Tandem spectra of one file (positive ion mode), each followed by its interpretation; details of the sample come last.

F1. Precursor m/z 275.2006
above 25% of base peak	189.1272 [C13H17O+ loss of C5H10O]	275.2001 [C18H27O2+ precursor]
5-25%	105.0698 [C8H9+ loss of C10H18O2]	107.0855 [C8H11+ loss of C10H16O2]	119.0855 [C9H11+ loss of C9H16O2]	123.0802 [C8H11O+ loss of C10H16O]	131.0854 [C10H11+ loss of C8H16O2]	133.1009 [C10H13+ loss of C8H14O2]	135.0803	145.1010 [C11H13+ loss of C7H14O2]	147.0804 [C10H11O+ loss of C8H16O]	147.1166 [C11H15+ loss of C7H12O2]	157.1012 [C12H13+ loss of C6H14O2]	159.1166 [C12H15+ loss of C6H12O2]	171.1165 [C13H15+ loss of C5H12O2]	177.1273 [C12H17O+ loss of C6H10O]	217.1584 [C15H21O+ loss of C3H6O]	257.1896 [C18H25O+ loss of H2O]
Annotation: Composition C18H27O2+; not identified further. Retention 3.8 min.

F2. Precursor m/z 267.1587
above 25% of base peak	93.0697 [C7H9+ loss of C8H14O4]	95.0490 [C6H7O+ loss of C9H16O3]	95.0855 [C7H11+ loss of C8H12O4]	97.0647 [C6H9O+ loss of C9H14O3]	99.0439 [C5H7O2+ loss of C10H16O2]	107.0854 [C8H11+ loss of C7H12O4]	109.0646 [C7H9O+ loss of C8H14O3]	119.0852 [C9H11+ loss of C6H12O4]	123.0804 [C8H11O+ loss of C7H12O3]	125.0595 [C7H9O2+ loss of C8H14O2]	133.1009 [C10H13+ loss of C5H10O4]	147.1169 [C11H15+ loss of C4H8O4]	149.0959 [C10H13O+ loss of C5H10O3]	191.1069 [C12H15O2+ loss of C3H8O2]	209.1171 [C12H17O3+ loss of C3H6O]	231.1379 [C15H19O2+ loss of 2 H2O]	249.1483 [C15H21O3+ loss of H2O]	267.1580 [C15H23O4+ precursor]
Annotation: Composition C15H23O4+; not identified further. Retention 3.8 min.

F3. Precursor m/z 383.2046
above 25% of base peak	99.0439 [C5H7O2+]	383.2032 [C20H31O7+ precursor]
5-25%	81.0699 [C6H9+]	83.0493 [C5H7O+]	93.0697 [C7H9+]	95.0491 [C6H7O+]	95.0854 [C7H11+]	97.0647 [C6H9O+]	107.0852 [C8H11+]	109.0647 [C7H9O+]	111.0801 [C7H11O+]	121.1012 [C9H13+]	123.0803 [C8H11O+]	125.0958	137.0961 [C9H13O+]	149.0958 [C10H13O+]	165.0907 [C10H13O2+]	291.1946 [C18H27O3+ loss of C2H4O4]
Annotation: Composition C20H31O7+; not identified further. Another ion of the same compound would help confirm this. Retention 3.8 min.

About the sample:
Source given for the study: Homo sapiens
MS platform: Q Exactive
This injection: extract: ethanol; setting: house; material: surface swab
Study: Homechem LCMS data
Accession: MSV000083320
